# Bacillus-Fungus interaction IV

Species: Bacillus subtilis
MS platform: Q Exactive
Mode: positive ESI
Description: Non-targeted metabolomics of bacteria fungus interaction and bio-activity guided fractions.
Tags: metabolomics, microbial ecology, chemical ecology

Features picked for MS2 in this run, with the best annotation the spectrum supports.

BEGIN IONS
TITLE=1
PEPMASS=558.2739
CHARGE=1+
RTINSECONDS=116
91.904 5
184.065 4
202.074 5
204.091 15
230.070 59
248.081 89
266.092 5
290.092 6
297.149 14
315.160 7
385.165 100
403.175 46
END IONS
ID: Unassigned.

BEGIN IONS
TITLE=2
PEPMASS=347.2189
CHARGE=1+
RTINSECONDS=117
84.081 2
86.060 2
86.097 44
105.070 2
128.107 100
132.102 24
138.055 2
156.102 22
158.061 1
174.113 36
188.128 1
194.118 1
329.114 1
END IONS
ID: Composition C16H31N2O6+; not identified further. Class: Carboxylic acids and derivatives.
Annotated peaks: m/z 86.097 C5H12N+ | m/z 128.107 C7H14NO+ | m/z 132.102 C6H14NO2+ | m/z 156.102 C8H14NO2+ (loss of C8H17NO4) | m/z 174.113 C8H16NO3+ (loss of C8H15NO3)
Structure candidates for C8H15NO3 [2M+H]+, most likely first: 30% N-acetyl-l-leucine, CC(=O)NC(CC(C)C)C(=O)O | 5% N-Acetyl-allo-isoleucine, CCC(C)C(NC(C)=O)C(=O)O | 4% N-acetyl-d-norleucine, CCCCC(NC(C)=O)C(=O)O | 61% other

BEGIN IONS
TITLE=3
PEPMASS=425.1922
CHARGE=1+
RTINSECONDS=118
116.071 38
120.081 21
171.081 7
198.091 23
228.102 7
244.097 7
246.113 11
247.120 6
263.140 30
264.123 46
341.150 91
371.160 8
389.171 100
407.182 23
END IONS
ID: C20H29N2O8+; most likely C20H28N2O8 as [M+H]+. No structure assigned. Class: Carboxylic acids and derivatives.
Annotated peaks: m/z 116.071 C5H10NO2+ | m/z 120.081 C8H10N+ | m/z 171.081 C12H11O+ | m/z 198.091 C13H12NO+ | m/z 228.102 C14H14NO2+ (loss of C6H15NO6) | m/z 244.097 C14H14NO3+ (loss of C6H15NO5) | m/z 246.113 C14H16NO3+ (loss of C6H13NO5) | m/z 263.140 C14H19N2O3+ (loss of C6H10O5) | m/z 264.123 C14H18NO4+ (loss of C6H11NO4) | m/z 341.150 C19H21N2O4+ (loss of CH8O4) | m/z 371.160 C20H23N2O5+ (loss of 3 H2O) | m/z 389.171 C20H25N2O6+ (loss of 2 H2O) | m/z 407.182 C20H27N2O7+ (loss of H2O)
Structure candidates for C20H28N2O8 [M+H]+, most likely first: 13% O=C(CNC(Cc1ccccc1)C(=O)N1CCCC1C(=O)O)C(O)C(O)C(O)CO (in silico) | 4% O=C(O)C1CCCN1C(=O)C(Cc1ccccc1)NCC1(O)OC(CO)C(O)C1O (in silico) | 83% other

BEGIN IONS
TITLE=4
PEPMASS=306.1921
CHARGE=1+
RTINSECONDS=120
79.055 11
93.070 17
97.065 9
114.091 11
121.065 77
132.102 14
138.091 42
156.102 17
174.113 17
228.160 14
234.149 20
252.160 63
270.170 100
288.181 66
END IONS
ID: C14H28NO6+; most likely C14H27NO6 as [M+H]+. No structure assigned.
Annotated peaks: m/z 79.055 C6H7+ | m/z 93.070 C7H9+ | m/z 97.065 C6H9O+ | m/z 114.091 C6H12NO+ (loss of C8H16O5) | m/z 121.065 C8H9O+ (loss of C6H19NO5) | m/z 132.102 C6H14NO2+ (loss of C8H14O4) | m/z 138.091 C8H12NO+ (loss of C6H16O5) | m/z 156.102 C8H14NO2+ (loss of C6H14O4) | m/z 174.113 C8H16NO3+ (loss of C6H12O3) | m/z 228.160 C12H22NO3+ (loss of C2H6O3) | m/z 234.149 C14H20NO2+ (loss of H8O4) | m/z 252.160 C14H22NO3+ (loss of 3 H2O) | m/z 270.170 C14H24NO4+ (loss of 2 H2O) | m/z 288.181 C14H26NO5+ (loss of H2O)

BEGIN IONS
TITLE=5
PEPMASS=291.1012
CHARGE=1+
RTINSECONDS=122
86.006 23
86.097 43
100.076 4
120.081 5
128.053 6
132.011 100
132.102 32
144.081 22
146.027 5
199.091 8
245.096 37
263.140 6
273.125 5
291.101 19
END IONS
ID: C11H19N2O5S+; most likely C11H18N2O5S as [M+H]+. No structure assigned. Class: Carboxylic acids and derivatives.
Annotated peaks: m/z 86.006 C3H4NS+ | m/z 86.097 C5H12N+ | m/z 120.081 C8H10N+ (loss of C3H9NO5S) | m/z 128.053 C6H10NS+ (loss of C5H9NO5) | m/z 132.011 C4H6NO2S+ (loss of C7H13NO3) | m/z 132.102 C6H14NO2+ (loss of C5H5NO3S) | m/z 144.081 C10H10N+ (loss of CH9NO5S) | m/z 146.027 C5H8NO2S+ (loss of C6H11NO3) | m/z 199.091 C9H15N2OS+ (loss of C2H4O4) | m/z 245.096 C10H17N2O3S+ (loss of CH2O2) | m/z 291.101 C11H19N2O5S+ (precursor)
Structure candidates for C11H18N2O5S [M+H]+, most likely first: 10% CC(C)CC(NC(=O)C1CSC(C(=O)O)N1)C(=O)O (in silico) | 10% CCC(C)C(NC(=O)C1CSC(C(=O)O)N1)C(=O)O (in silico) | 80% other

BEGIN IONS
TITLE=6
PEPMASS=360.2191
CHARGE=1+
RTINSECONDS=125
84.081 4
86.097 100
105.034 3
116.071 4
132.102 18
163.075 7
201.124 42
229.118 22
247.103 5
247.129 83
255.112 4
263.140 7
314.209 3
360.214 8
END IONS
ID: Not annotated.

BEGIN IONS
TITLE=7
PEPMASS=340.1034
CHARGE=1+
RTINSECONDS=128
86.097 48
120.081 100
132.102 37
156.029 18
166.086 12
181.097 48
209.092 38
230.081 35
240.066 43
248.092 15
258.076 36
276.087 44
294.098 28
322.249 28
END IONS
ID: C15H18NO8+; most likely C15H17NO8 as [M+H]+. No structure assigned. Class: Carboxylic acids and derivatives.
Annotated peaks: m/z 86.097 C5H12N+ | m/z 120.081 C8H10N+ | m/z 156.029 C6H6NO4+ (loss of C9H12O4) | m/z 166.086 C9H12NO2+ (loss of C6H6O6) | m/z 230.081 C13H12NO3+ (loss of C2H6O5) | m/z 240.066 C14H10NO3+ (loss of CH8O5) | m/z 248.092 C13H14NO4+ (loss of C2H4O4) | m/z 258.076 C14H12NO4+ (loss of CH6O4) | m/z 276.087 C14H14NO5+ (loss of CH2O2 + H2O) | m/z 294.098 C14H16NO6+ (loss of CH2O2)
Structure candidates for C15H17NO8 [M+H]+, most likely first: 20% O=C(O)CC(O)(CC(=O)O)C(=O)NC(Cc1ccccc1)C(=O)O | 17% O=C(O)CC(O)(CC(=O)NC(Cc1ccccc1)C(=O)O)C(=O)O | 63% other

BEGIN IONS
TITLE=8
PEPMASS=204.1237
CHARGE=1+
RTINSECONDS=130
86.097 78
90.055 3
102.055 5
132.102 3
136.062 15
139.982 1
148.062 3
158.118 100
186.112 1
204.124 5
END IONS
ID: Composition C9H18NO4+; not identified further. Class: Carboxylic acids and derivatives.
Annotated peaks: m/z 86.097 C5H12N+ (loss of C4H6O4) | m/z 102.055 C4H8NO2+ (loss of C5H10O2) | m/z 158.118 C8H16NO2+ (loss of CH2O2) | m/z 204.124 C9H18NO4+ (precursor)
